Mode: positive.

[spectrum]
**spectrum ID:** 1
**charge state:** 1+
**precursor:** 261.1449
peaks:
84.045:34.5 (C4H6NO+ (C7H15NO4 lost))
86.097:100.0 (C5H12N+ (C6H9NO5 lost))
87.100:5.8
121.065:3.2
130.050:17.1 (C5H8NO3+ (C6H13NO2 lost))
131.086:12.2
132.102:73.3 (C6H14NO2+ (C5H7NO3 lost))
133.105:4.6
145.101:4.9
146.060:5.2
149.096:5.8
188.071:8.4
191.107:5.8
198.113:13.3 (C10H16NO3+ (CH5NO2 lost))
202.144:10.9
209.117:8.0
244.118:14.5 (C11H18NO5+ (NH3 lost))
261.145:15.3 (C11H21N2O5+ precursor)
-> [M+H]+ of C11H20N2O5. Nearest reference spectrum gamma-Glutamylleucine, CC(C)CC(N=C(O)CCC(N)C(=O)O)C(=O)O; the fit is partial, so an isomer is as likely. Belongs to Carboxylic acids and derivatives. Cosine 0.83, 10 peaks. Eluted at 1.1 min.

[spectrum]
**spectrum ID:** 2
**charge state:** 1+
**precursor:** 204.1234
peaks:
69.034:20.4 (C4H5O+ (C5H13NO3 lost))
72.081:100.0 (C4H10N+ (C5H8O4 lost))
86.060:14.0 (C4H8NO+ (C5H10O3 lost))
87.044:17.3 (C4H7O2+ (C5H11NO2 lost))
109.065:6.8 (C7H9O+ (C2H9NO3 lost))
116.071:7.2 (C5H10NO2+ (C4H8O2 lost))
118.086:42.9 (C5H12NO2+ (C4H6O2 lost))
120.048:14.7
123.081:5.6 (C8H11O+ (CH7NO3 lost))
129.055:7.1 (C6H9O3+ (C3H9NO lost))
132.045:8.2
147.048:5.3
158.118:53.1 (C8H16NO2+ (CH2O2 lost))
159.121:6.2
160.040:19.1
169.086:6.9 (C9H13O3+ (H2O + NH3 lost))
178.050:9.8
188.034:6.3
-> Ion formula C9H18NO4+; adduct and structure open. Likely class: Carboxylic acids and derivatives. Estimated probability 1.00. Eluted at 1.8 min.

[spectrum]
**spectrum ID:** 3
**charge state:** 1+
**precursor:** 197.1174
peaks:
93.070:10.6 (C7H9+ (C4H8O3 lost))
95.086:3.9 (C7H11+ (C4H6O3 lost))
105.070:5.1 (C8H9+ (C3H8O3 lost))
107.086:37.1 (C8H11+ (C3H6O3 lost))
119.086:4.0 (C9H11+ (C2H6O3 lost))
121.065:4.0 (C8H9O+ (C3H8O2 lost))
124.076:10.0
133.101:36.3 (C10H13+ (CH2O2 + H2O lost))
134.105:3.4
135.117:60.5 (C10H15+ (CH2O3 lost))
136.120:6.4
137.060:4.3 (C8H9O2+ (C3H8O lost))
137.096:3.3 (C9H13O+ (C2H4O2 lost))
151.112:4.5 (C10H15O+ (CH2O2 lost))
161.096:29.2 (C11H13O+ (2 H2O lost))
179.107:94.8 (C11H15O2+ (H2O lost))
180.110:11.6
197.117:100.0 (C11H17O3+ precursor)
-> Neutral formula C11H16O3 ([M+H]+); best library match Loliolide, SMILES CC1(C)CC(O)CC2(C)OC(=O)C=C12. Compound class: Benzofurans. Eluted at 2.7 min.

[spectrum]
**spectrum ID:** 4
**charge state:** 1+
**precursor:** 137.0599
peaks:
67.055:12.0 (C5H7+ (C3H2O2 lost))
68.997:5.9 (C3HO2+ (C5H8 lost))
79.055:18.9 (C6H7+ (C2H2O2 lost))
81.070:69.8 (C6H9+ (C2O2 lost))
91.054:44.3 (C7H7+ (CH2O2 lost))
92.058:4.7
93.070:18.8 (C7H9+ (CO2 lost))
94.065:4.1
95.049:7.4 (C6H7O+ (C2H2O lost))
96.044:3.5
97.065:5.3
109.065:100.0 (C7H9O+ (CO lost))
110.060:3.2
110.068:5.8
118.065:4.5
119.049:20.2 (C8H7O+ (H2O lost))
121.065:16.1
137.060:36.8 (C8H9O2+ precursor)
-> Ion formula C8H9O2+; adduct and structure open. Estimated probability 1.00. Eluted at 1.0 min.

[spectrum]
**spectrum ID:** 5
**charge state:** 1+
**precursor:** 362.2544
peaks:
69.070:33.3 (C5H9+)
81.070:68.9 (C6H9+)
93.070:35.0 (C7H9+)
95.049:31.3 (C6H7O+)
107.086:41.4 (C8H11+)
109.101:34.7 (C8H13+)
119.086:34.3 (C9H11+)
121.101:40.6
125.096:34.0 (C8H13O+)
137.096:91.1 (C9H13O+)
147.117:46.3 (C11H15+)
155.107:47.1 (C9H15O2+)
173.117:48.0 (C9H17O3+ (C9H19NO3 lost))
180.102:88.3 (C10H14NO2+ (C8H22O4 lost))
211.133:33.0
273.185:49.6 (C18H25O2+ (H11NO4 lost))
291.196:100.0 (C18H27O3+ (H9NO3 lost))
309.206:66.8 (C18H29O4+ (2 H2O + NH3 lost))
-> Ion formula C18H36NO6+; adduct and structure open. Estimated probability 1.00. Eluted at 3.0 min.

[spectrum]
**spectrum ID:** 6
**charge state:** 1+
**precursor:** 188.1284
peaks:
71.050:10.0 (C4H7O+ (C5H11NO2 lost))
85.065:7.9 (C5H9O+ (C4H9NO2 lost))
93.070:17.4 (C7H9+ (C2H9NO3 lost))
95.086:9.7 (C7H11+ (C2H7NO3 lost))
107.086:11.1 (C8H11+ (CH7NO3 lost))
110.060:9.5 (C6H8NO+ (C3H10O2 lost))
110.097:41.5 (C7H12N+ (C2H6O3 lost))
111.081:13.8 (C7H11O+ (C2H7NO2 lost))
125.096:9.3 (C8H13O+ (CH5NO2 lost))
135.081:23.9 (C9H11O+ (2 H2O + NH3 lost))
138.092:100.0 (C8H12NO+ (CH6O2 lost))
139.095:8.5
140.107:12.6 (C8H14NO+ (CH4O2 lost))
153.091:45.7 (C9H13O2+ (H2O + NH3 lost))
156.102:41.1 (C8H14NO2+ (CH4O lost))
162.055:6.8
170.118:48.3 (C9H16NO2+ (H2O lost))
171.102:15.2 (C9H15O3+ (NH3 lost))
-> C9H18NO3+; most likely C9H17NO3 as [M+H]+. No structure assigned. Estimated probability 0.94. Eluted at 2.2 min.

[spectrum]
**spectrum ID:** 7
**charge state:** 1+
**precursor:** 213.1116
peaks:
76.040:15.9
93.070:29.4 (C7H9+ (C4H8O4 lost))
97.065:20.8 (C6H9O+ (C5H8O3 lost))
105.070:13.3 (C8H9+ (C3H8O4 lost))
107.086:24.1 (C8H11+ (C3H6O4 lost))
111.081:13.5 (C7H11O+ (C4H6O3 lost))
119.086:32.3 (C9H11+ (C2H6O4 lost))
121.102:10.7
135.081:11.2 (C9H11O+ (C2H6O3 lost))
149.096:18.9 (C10H13O+ (CH2O2 + H2O lost))
150.063:15.6
151.076:12.7 (C9H11O2+ (C2H6O2 lost))
165.091:22.6 (C10H13O2+ (CH4O2 lost))
168.102:18.5
177.091:19.5 (C11H13O2+ (2 H2O lost))
195.101:30.5 (C11H15O3+ (H2O lost))
196.097:10.5
213.111:100.0 (C11H17O4+ precursor)
-> Ion formula C11H17O4+; adduct and structure open. Estimated probability 0.99. Eluted at 1.5 min.

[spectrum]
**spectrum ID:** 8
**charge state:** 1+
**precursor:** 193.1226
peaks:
67.055:9.6 (C5H7+ (C7H10O2 lost))
76.040:20.5
79.054:2.9
91.054:45.1 (C7H7+ (C5H10O2 lost))
93.070:2.8
105.070:13.9 (C8H9+ (C4H8O2 lost))
119.086:3.9
125.060:2.4
131.086:9.2 (C10H11+ (C2H6O2 lost))
133.065:2.0
133.101:100.0 (C10H13+ (C2H4O2 lost))
134.105:9.7
135.044:5.2 (C8H7O2+ (C4H10 lost))
147.117:9.7 (C11H15+ (CH2O2 lost))
153.055:2.4
175.112:6.6 (C12H15O+ (H2O lost))
193.122:11.8 (C12H17O2+ precursor)
-> Ion formula C12H17O2+; adduct and structure open. Estimated probability 1.00. Eluted at 2.2 min.

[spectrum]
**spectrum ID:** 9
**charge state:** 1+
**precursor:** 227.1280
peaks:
55.018:9.0 (C3H3O+ (C9H16O3 lost))
85.065:11.7 (C5H9O+ (C7H10O3 lost))
95.086:12.6 (C7H11+ (C5H8O4 lost))
97.065:12.8 (C6H9O+ (C6H10O3 lost))
105.070:9.3 (C8H9+ (C4H10O4 lost))
107.086:38.6 (C8H11+ (C4H8O4 lost))
109.065:9.3 (C7H9O+ (C5H10O3 lost))
111.081:14.9 (C7H11O+ (C5H8O3 lost))
121.101:14.1
123.081:9.9 (C8H11O+ (C4H8O3 lost))
151.076:13.8 (C9H11O2+ (C3H8O2 lost))
153.091:10.4 (C9H13O2+ (C3H6O2 lost))
163.112:26.7 (C11H15O+ (CH2O2 + H2O lost))
167.107:11.4 (C10H15O2+ (C2H4O2 lost))
169.086:100.0 (C9H13O3+ (C3H6O lost))
170.090:11.2
181.122:8.8 (C11H17O2+ (CH2O2 lost))
195.102:9.2 (C11H15O3+ (CH4O lost))
-> Ion formula C12H19O4+; adduct and structure open. Estimated probability 0.99. Eluted at 3.0 min.

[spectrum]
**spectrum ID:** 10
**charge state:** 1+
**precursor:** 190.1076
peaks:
72.081:85.3 (C4H10N+ (C4H6O4 lost))
75.027:19.7
81.070:12.5 (C6H9+ (C2H7NO4 lost))
95.086:9.0 (C7H11+ (CH5NO4 lost))
98.060:11.1 (C5H8NO+ (C3H8O3 lost))
104.053:11.9
127.076:24.0 (C7H11O2+ (CH5NO2 lost))
129.055:16.9 (C6H9O3+ (C2H7NO lost))
131.086:14.1
137.060:34.0 (C8H9O2+ (2 H2O + NH3 lost))
144.066:20.2 (C6H10NO3+ (C2H6O lost))
144.102:100.0 (C7H14NO2+ (CH2O2 lost))
146.060:33.9
155.071:22.7 (C8H11O3+ (H2O + NH3 lost))
162.055:65.6
163.058:9.2
173.081:35.2 (C8H13O4+ (NH3 lost))
190.108:10.0 (C8H16NO4+ precursor)
-> Ion formula C8H16NO4+; adduct and structure open. Likely class: Carboxylic acids and derivatives. Estimated probability 1.00. Eluted at 1.2 min.

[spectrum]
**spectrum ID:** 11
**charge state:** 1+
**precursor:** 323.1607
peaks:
74.060:3.4
120.081:4.0
144.081:100.0 (C10H10N+ (C6H13NO5 lost))
145.084:10.9
151.123:4.0 (C9H15N2+ (C7H8O5 lost))
156.081:5.3 (C11H10N+ (C5H13NO5 lost))
166.087:3.7
173.108:10.4 (C11H13N2+ (C5H10O5 lost))
174.076:9.3 (C7H12NO4+ (C9H11NO lost))
185.108:23.8 (C12H13N2+ (C4H10O5 lost))
186.111:3.3
276.123:8.6 (C15H18NO4+ (CH5NO lost))
277.127:2.7
278.223:4.8
288.123:8.1 (C16H18NO4+ (H2O + NH3 lost))
305.150:15.6 (C16H21N2O4+ (H2O lost))
306.153:3.1
323.161:14.4 (C16H23N2O5+ precursor)
-> C16H23N2O5+; most likely C16H22N2O5 as [M+H]+. No structure assigned. Estimated probability 0.95. Eluted at 1.5 min.
Structure candidates for C16H22N2O5 [M+H]+, most likely first: OCC1OC(O)C(NCCc2c[nH]c3ccccc23)C(O)C1O (in silico) 7% | NCCc1cn(C2OC(CO)C(O)C(O)C2O)c2ccccc12 6% | OCC1OC(NCCc2c[nH]c3ccccc23)C(O)C(O)C1O (in silico) 3% | not listed 84%

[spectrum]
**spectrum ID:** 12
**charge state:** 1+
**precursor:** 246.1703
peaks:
67.055:5.1 (C5H7+ (C7H17NO4 lost))
69.070:4.8 (C5H9+ (C7H15NO4 lost))
91.054:8.8 (C7H7+ (C5H17NO4 lost))
93.070:6.5 (C7H9+ (C5H15NO4 lost))
105.070:7.6 (C8H9+ (C4H15NO4 lost))
109.065:5.0 (C7H9O+ (C5H15NO3 lost))
131.086:9.7 (C10H11+ (C2H13NO4 lost))
133.101:100.0 (C10H13+ (C2H11NO4 lost))
134.105:11.9
137.060:4.9
147.117:19.6 (C11H15+ (CH9NO4 lost))
151.112:38.8 (C10H15O+ (C2H9NO3 lost))
155.070:12.5
175.112:13.4 (C12H15O+ (H9NO3 lost))
193.122:38.5 (C12H17O2+ (2 H2O + NH3 lost))
194.126:5.0
211.133:28.0 (C12H19O3+ (H2O + NH3 lost))
212.136:4.4
-> C12H24NO4+; most likely C12H20O4 as [M+NH4]+. No structure assigned. Estimated probability 0.99. Eluted at 2.4 min.
Structure candidates for C12H20O4 [M+NH4]+, most likely first: 11-hydroxy-9,10-dihydrojasmonic acid, CC(O)CCCC1C(=O)CCC1CC(=O)O 19% | 12-hydroxy-9,10-dihydrojasmonic acid, O=C(O)CC1CCC(=O)C1CCCCCO 3% | not listed 78%

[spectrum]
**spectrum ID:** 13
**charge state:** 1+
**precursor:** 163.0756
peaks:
55.055:2.3
84.960:4.8
91.054:2.6
105.034:100.0 (C7H5O+ (C3H6O lost))
106.037:7.5
116.071:3.4
116.107:2.2
118.065:4.4
122.027:2.0
123.044:4.1 (C7H7O2+ (C3H4 lost))
134.060:2.6
137.096:2.3
144.045:4.1
163.076:26.7 (C10H11O2+ precursor)
-> C10H11O2+; most likely C10H10O2 as [M+H]+. No structure assigned. Estimated probability 0.97. Eluted at 1.3 min.
Structure candidates for C10H10O2 [M+H]+, most likely first: Allyl benzoate, C=CCOC(=O)c1ccccc1 25% | Benzoylacetone, CC(=O)CC(=O)c1ccccc1 23% | 1-cyclopenta-2,4-dien-1-ylidene-5-hydroxypent-3-en-2-one, O=C(C=CCO)C=C1C=CC=C1 13% | not listed 39%

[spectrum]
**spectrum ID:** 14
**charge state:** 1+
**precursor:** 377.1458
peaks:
57.034:7.7 (C3H5O+)
69.034:14.6 (C4H5O+)
70.066:19.8
71.049:4.9 (C4H7O+)
81.034:4.9 (C5H5O+)
86.097:8.1
99.044:10.8 (C5H7O2+)
116.071:4.2
133.101:8.9
151.076:7.5
172.087:6.5 (C10H10N3+)
179.070:4.3
185.092:13.3
193.123:5.5
216.077:4.2 (C11H10N3O2+ (C6H11NO4 lost))
243.088:100.0 (C12H11N4O2+ (C5H10O4 lost))
244.092:10.9
377.146:86.3 (C17H21N4O6+ precursor)
-> Formula C17H20N4O6, ion [M+H]+. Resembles Riboflavin (Cc1cc2nc3c(=O)[nH]c(=O)nc-3n(CC(O)C(O)C(O)CO)c2cc1C) but not peak for peak; possibly an isomer. Belongs to Organoheterocyclic compounds > Pteridines and derivatives. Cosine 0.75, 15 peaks. Eluted at 2.3 min.

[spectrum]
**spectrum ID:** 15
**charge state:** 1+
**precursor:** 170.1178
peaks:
55.055:46.0 (C4H7+ (C5H9NO2 lost))
69.070:38.3 (C5H9+ (C4H7NO2 lost))
71.050:40.1 (C4H7O+ (C5H9NO lost))
79.054:27.3 (C6H7+ (C3H9NO2 lost))
81.070:45.9 (C6H9+ (C3H7NO2 lost))
83.086:97.4 (C6H11+ (C3H5NO2 lost))
93.070:83.9 (C7H9+ (C2H7NO2 lost))
97.065:67.2 (C6H9O+ (C3H7NO lost))
100.112:75.4 (C6H14N+ (C3H2O2 lost))
107.086:86.5 (C8H11+ (CH5NO2 lost))
109.065:38.9 (C7H9O+ (C2H7NO lost))
109.101:28.4 (C8H13+ (CH3NO2 lost))
111.081:100.0 (C7H11O+ (C2H5NO lost))
125.096:70.9 (C8H13O+ (CH3NO lost))
135.081:81.2 (C9H11O+ (H2O + NH3 lost))
138.092:30.1 (C8H12NO+ (CH4O lost))
153.091:72.2 (C9H13O2+ (NH3 lost))
170.118:32.5 (C9H16NO2+ precursor)
-> Ion formula C9H16NO2+; adduct and structure open. Estimated probability 1.00. Eluted at 2.2 min.

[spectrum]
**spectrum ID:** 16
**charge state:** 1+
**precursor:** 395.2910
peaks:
67.055:12.5 (C5H7+)
70.066:22.1 (C4H8N+)
72.081:97.1 (C4H10N+)
79.055:11.8 (C6H7+)
81.070:26.4 (C6H9+)
93.070:20.4 (C7H9+)
95.086:18.8 (C7H11+)
107.086:19.8 (C8H11+)
109.101:11.3 (C8H13+)
121.101:17.0
225.164:16.3
253.159:11.7
342.244:18.5 (C22H32NO2+ (2 H2O + NH3 lost))
359.270:22.5 (C22H35N2O2+ (2 H2O lost))
360.254:15.9 (C22H34NO3+ (H2O + NH3 lost))
377.280:100.0 (C22H37N2O3+ (H2O lost))
378.284:23.6
395.291:96.1 (C22H39N2O4+ precursor)
-> C22H39N2O4+; most likely C22H38N2O4 as [M+H]+. No structure assigned. Estimated probability 0.94. Eluted at 2.9 min.

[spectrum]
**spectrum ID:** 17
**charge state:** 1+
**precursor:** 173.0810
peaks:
67.055:5.3 (C5H7+ (C3H6O4 lost))
71.050:19.0 (C4H7O+ (C4H6O3 lost))
79.055:10.8 (C6H7+ (C2H6O4 lost))
81.070:43.5 (C6H9+ (C2H4O4 lost))
85.065:6.7 (C5H9O+ (C3H4O3 lost))
93.070:12.2 (C7H9+ (CH4O4 lost))
95.086:8.2 (C7H11+ (CH2O4 lost))
97.065:9.7 (C6H9O+ (C2H4O3 lost))
100.076:23.9
109.065:86.0 (C7H9O+ (CH2O2 + H2O lost))
110.068:6.1
111.044:13.4 (C6H7O2+ (C2H6O2 lost))
115.076:15.2 (C6H11O2+ (C2H2O2 lost))
127.076:18.6 (C7H11O2+ (CH2O2 lost))
137.060:100.0 (C8H9O2+ (2 H2O lost))
138.063:8.5
155.071:7.5 (C8H11O3+ (H2O lost))
157.086:5.1
-> Ion formula C8H13O4+; adduct and structure open. Estimated probability 1.00. Eluted at 1.0 min.

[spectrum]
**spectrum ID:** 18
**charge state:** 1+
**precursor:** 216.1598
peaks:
62.061:100.0 (C2H8NO+ (C9H14O2 lost))
67.055:12.3 (C5H7+ (C6H15NO3 lost))
81.070:11.4 (C6H9+ (C5H13NO3 lost))
86.097:12.4 (C5H12N+ (C6H10O3 lost))
95.086:18.1 (C7H11+ (C4H11NO3 lost))
109.101:25.8 (C8H13+ (C3H9NO3 lost))
111.044:6.5 (C6H7O2+ (C5H15NO lost))
119.086:7.1 (C9H11+ (C2H11NO3 lost))
121.101:8.1
123.080:12.6 (C8H11O+ (C3H11NO2 lost))
132.102:11.8 (C6H14NO2+ (C5H8O lost))
137.096:6.5 (C9H13O+ (C2H9NO2 lost))
155.071:8.8
161.133:11.0
173.081:7.0
198.149:45.3 (C11H20NO2+ (H2O lost))
199.133:18.3 (C11H19O3+ (NH3 lost))
216.160:10.0 (C11H22NO3+ precursor)
-> Ion formula C11H22NO3+; adduct and structure open. Estimated probability 1.00. Eluted at 3.3 min.

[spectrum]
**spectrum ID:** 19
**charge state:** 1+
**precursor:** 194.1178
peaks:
58.066:12.3 (C3H8N+ (C8H8O2 lost))
59.050:5.6 (C3H7O+ (C8H9NO lost))
70.066:5.1 (C4H8N+ (C7H8O2 lost))
73.029:5.3 (C3H5O2+ (C8H11N lost))
89.060:7.6
91.054:5.6 (C7H7+ (C4H9NO2 lost))
95.086:13.0 (C7H11+ (C4H5NO2 lost))
97.065:6.0 (C6H9O+ (C5H7NO lost))
105.070:72.9 (C8H9+ (C3H7NO2 lost))
107.049:5.8 (C7H7O+ (C4H9NO lost))
123.081:6.6 (C8H11O+ (C3H5NO lost))
135.044:50.2 (C8H7O2+ (C3H9N lost))
141.091:12.8 (C8H13O2+ (C3H3N lost))
148.112:12.9 (C10H14N+ (CH2O2 lost))
149.962:7.7
150.091:7.7 (C9H12NO+ (C2H4O lost))
152.107:7.2 (C9H14NO+ (C2H2O lost))
194.118:100.0 (C11H16NO2+ precursor)
-> Ion formula C11H16NO2+; adduct and structure open. Estimated probability 1.00. Eluted at 1.2 min.

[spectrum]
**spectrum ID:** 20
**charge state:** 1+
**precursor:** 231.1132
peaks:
79.055:8.1
83.049:7.2
91.054:8.9
107.049:23.4
130.065:14.6 (C9H8N+ (C4H7NO2 lost))
135.044:9.8
144.081:8.1 (C10H10N+ (C3H5NO2 lost))
146.060:10.6 (C9H8NO+ (C4H7NO lost))
151.076:6.3
154.065:5.6 (C11H8N+ (C2H7NO2 lost))
158.097:100.0 (C11H12N+ (C2H3NO2 lost))
159.100:10.0
168.081:14.8 (C12H10N+ (CH5NO2 lost))
186.149:4.8
188.071:29.5 (C11H10NO2+ (C2H5N lost))
214.086:30.2 (C13H12NO2+ (NH3 lost))
215.090:4.8
231.113:17.6 (C13H15N2O2+ precursor)
-> C13H14N2O2, [M+H]+: Tetrahydroharman-3-carboxylic acid or an isomer (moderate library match). [nH]1c2c(c3ccccc13)CC(C(=O)O)NC2C. Compound class: Alkaloids and derivatives > Harmala alkaloids. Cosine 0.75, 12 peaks. Eluted at 2.2 min.

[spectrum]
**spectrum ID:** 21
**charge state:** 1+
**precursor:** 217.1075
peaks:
76.040:9.6
81.070:9.1 (C6H9+ (C4H8O5 lost))
93.070:15.7 (C7H9+ (C3H8O5 lost))
95.086:100.0 (C7H11+ (C3H6O5 lost))
96.089:11.1
107.086:17.2 (C8H11+ (C2H6O5 lost))
111.044:13.9 (C6H7O2+ (C4H10O3 lost))
123.081:13.7 (C8H11O+ (C2H6O4 lost))
125.096:10.2 (C8H13O+ (C2H4O4 lost))
135.081:20.8 (C9H11O+ (CH6O4 lost))
141.091:11.8 (C8H13O2+ (C2H4O3 lost))
144.081:29.3
153.091:43.8 (C9H13O2+ (CH2O2 + H2O lost))
155.071:21.4 (C8H11O3+ (C2H6O2 lost))
165.091:9.3
173.081:14.5 (C8H13O4+ (C2H4O lost))
183.102:9.1
217.107:13.4 (C10H17O5+ precursor)
-> Ion formula probably C10H17O5+. Estimated probability 0.80. Eluted at 1.7 min.

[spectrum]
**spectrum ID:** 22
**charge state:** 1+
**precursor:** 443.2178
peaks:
72.081:5.8
137.060:3.6
145.029:27.4 (C9H5O2+)
146.032:2.5
177.055:100.0 (C10H9O3+)
178.058:11.0
206.027:2.1
250.144:12.4 (C14H20NO3+ (C10H11NO3 lost))
267.171:32.4 (C14H23N2O3+ (C10H8O3 lost))
268.174:5.0
-> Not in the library, but it fragments like Diferuloyl putrescine (COc1cc(C=CC(=O)NCCCCNC(=O)C=Cc2ccc(O)c(OC)c2)ccc1O) offset by +2.0157 = +H2. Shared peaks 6, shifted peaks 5. So [M+H]+ of C24H30N2O6. Likely change: two more hydrogens (a reduced form). The scaffold is a hypothesis. Eluted at 3.1 min.

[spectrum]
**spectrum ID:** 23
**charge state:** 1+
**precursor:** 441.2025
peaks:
72.081:2.1
145.029:22.1 (C9H5O2+)
146.032:2.3
177.055:100.0 (C10H9O3+ feruloyl acylium)
178.058:10.9
248.128:4.1 (C14H18NO3+ from *CCCCNC(=O)C=Cc1ccc(O)c(OC)c1)
265.155:27.8 (C14H21N2O3+ from *NCCCCNC(=O)C=Cc1ccc(O)c(OC)c1)
266.158:4.5
-> Neutral formula C24H28N2O6 ([M+H]+); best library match Diferuloyl putrescine, SMILES COc1cc(C=CC(=O)NCCCCNC(=O)C=Cc2ccc(O)c(OC)c2)ccc1O. Class: Benzenoids / Phenols. Eluted at 3.2 min.

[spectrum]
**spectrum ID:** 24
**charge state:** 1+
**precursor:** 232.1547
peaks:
55.055:2.7
62.061:23.4 (C2H8NO+ (C9H14O3 lost))
72.081:3.3
79.054:2.2
86.097:2.3
97.101:5.5 (C7H13+ (C4H9NO4 lost))
107.086:3.4
124.112:5.2 (C8H14N+ (C3H8O4 lost))
125.096:5.2 (C8H13O+ (C3H9NO3 lost))
155.070:2.4
170.118:4.3 (C9H16NO2+ (C2H6O2 lost))
196.133:57.7 (C11H18NO2+ (2 H2O lost))
197.137:6.9
199.097:6.0
214.144:100.0 (C11H20NO3+ (H2O lost))
215.129:3.1
215.148:12.9
232.155:2.9 (C11H22NO4+ precursor)
-> Ion formula C11H22NO4+; adduct and structure open. Likely class: Hydroxy acids and derivatives. Estimated probability 1.00. Eluted at 2.4 min.

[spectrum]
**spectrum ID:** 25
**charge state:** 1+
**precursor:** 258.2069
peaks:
70.066:2.5 (C4H8N+ (C10H20O3 lost))
81.070:1.3
95.086:1.7 (C7H11+ (C7H17NO3 lost))
117.070:3.3 (C9H9+ (C5H19NO3 lost))
163.076:1.0
177.091:0.9
195.102:1.2
222.186:7.6 (C14H24NO+ (2 H2O lost))
223.189:1.0
240.196:37.9 (C14H26NO2+ (H2O lost))
241.200:6.0
258.207:100.0 (C14H28NO3+ precursor)
-> C14H28NO3+; most likely C14H27NO3 as [M+H]+. No structure assigned. Estimated probability 0.94. Eluted at 2.4 min.
Structure candidates for C14H27NO3 [M+H]+, most likely first: CC1NC(CCCCCCCC(=O)O)CCC1O 21% | not listed 79%

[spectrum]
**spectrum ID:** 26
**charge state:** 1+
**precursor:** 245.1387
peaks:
79.055:23.2 (C6H7+ (C6H14O5 lost))
81.070:39.9 (C6H9+ (C6H12O5 lost))
93.070:41.5 (C7H9+ (C5H12O5 lost))
97.065:22.1 (C6H9O+ (C6H12O4 lost))
107.086:44.3 (C8H11+ (C4H10O5 lost))
121.101:100.0
135.117:34.4 (C10H15+ (C2H6O5 lost))
139.112:30.2 (C9H15O+ (C3H6O4 lost))
145.102:28.2 (C11H13+ (CH8O5 lost))
149.096:23.4 (C10H13O+ (C2H8O4 lost))
163.112:54.3 (C11H15O+ (CH6O4 lost))
167.107:30.9 (C10H15O2+ (C2H6O3 lost))
169.086:64.6 (C9H13O3+ (C3H8O2 lost))
181.123:23.7 (C11H17O2+ (CH2O2 + H2O lost))
191.107:33.5 (C12H15O2+ (3 H2O lost))
209.117:22.1 (C12H17O3+ (2 H2O lost))
227.128:40.1 (C12H19O4+ (H2O lost))
245.139:64.3 (C12H21O5+ precursor)
-> C12H21O5+; most likely C12H20O5 as [M+H]+. No structure assigned. Estimated probability 0.90. Eluted at 3.0 min.

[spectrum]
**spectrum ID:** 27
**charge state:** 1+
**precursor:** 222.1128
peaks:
58.066:54.8 (C3H8N+ (C9H8O3 lost))
69.070:7.1 (C5H9+ (C7H7NO3 lost))
79.054:8.6 (C6H7+ (C6H9NO3 lost))
91.054:18.8 (C7H7+ (C5H9NO3 lost))
93.070:21.1 (C7H9+ (C5H7NO3 lost))
101.060:14.1 (C5H9O2+ (C7H7NO lost))
119.049:49.8 (C8H7O+ (C4H9NO2 lost))
121.065:14.5 (C8H9O+ (C4H7NO2 lost))
126.022:10.9
128.071:9.4 (C6H10NO2+ (C6H6O lost))
135.044:14.7 (C8H7O2+ (C4H9NO lost))
163.039:13.5 (C9H7O3+ (C3H9N lost))
165.055:30.2 (C9H9O3+ (C3H7N lost))
174.076:7.2
177.957:6.1
178.123:48.8 (C11H16NO+ (CO2 lost))
205.134:10.5
222.113:100.0 (C12H16NO3+ precursor)
-> Ion formula C12H16NO3+; adduct and structure open. Estimated probability 1.00. Eluted at 1.1 min.

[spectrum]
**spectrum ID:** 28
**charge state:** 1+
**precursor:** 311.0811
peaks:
68.050:2.4
92.050:20.4 (C6H6N+)
108.045:38.7 (C6H6NO+)
109.048:2.4
110.060:2.2 (C6H8NO+)
127.050:2.5 (C5H7N2O2+ (C7H8N2O2S lost))
154.061:3.3 (C6H8N3O2+ (C6H7NO2S lost))
155.069:5.4
156.012:69.8 (C6H6NO2S+ (C6H9N3O2 lost))
156.077:80.7 (C6H10N3O2+ (C6H5NO2S lost))
157.015:4.2
157.080:4.8
173.059:2.5
218.023:12.8 (C6H8N3O4S+ (C6H7N lost))
230.080:2.8
245.104:19.8 (C12H13N4O2+ (H2O2S lost))
246.107:3.0
311.081:100.0 (C12H15N4O4S+ precursor)
-> [M+H]+ of Sulfadimethoxine (C12H14N4O4S); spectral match. COc1cc(NS(=O)(=O)c2ccc(N)cc2)nc(OC)n1 The spectrum does not separate it from Sulfadoxine (COc1ncnc(NS(=O)(=O)c2ccc(N)cc2)c1OC). Class: Benzenoids > Benzene and substituted derivatives. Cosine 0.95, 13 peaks. Eluted at 3.3 min.

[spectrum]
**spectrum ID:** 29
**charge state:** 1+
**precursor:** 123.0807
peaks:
55.018:4.2 (C3H3O+ (C5H8 lost))
55.055:4.6 (C4H7+ (C4H4O lost))
57.070:4.9 (C4H9+ (C4H2O lost))
67.055:21.6 (C5H7+ (C3H4O lost))
69.070:5.6 (C5H9+ (C3H2O lost))
70.013:6.6
79.018:16.3 (C5H3O+ (C3H8 lost))
79.055:43.3 (C6H7+ (C2H4O lost))
80.050:6.3
81.070:75.8 (C6H9+ (C2H2O lost))
83.049:5.5 (C5H7O+ (C3H4 lost))
88.023:6.7
95.049:6.2 (C6H7O+ (C2H4 lost))
95.086:23.2 (C7H11+ (CO lost))
96.044:10.4
96.081:4.1
105.070:6.2 (C8H9+ (H2O lost))
123.081:100.0 (C8H11O+ precursor)
-> Ion formula C8H11O+; adduct and structure open. Estimated probability 1.00. Eluted at 2.3 min.

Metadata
Sample origin: Mus musculus
Acquired on: Q Exactive
Material: feces
Method: C18 positive mode DDA Q Exactive
Study: Maternal Infant Mouse Antibiotics
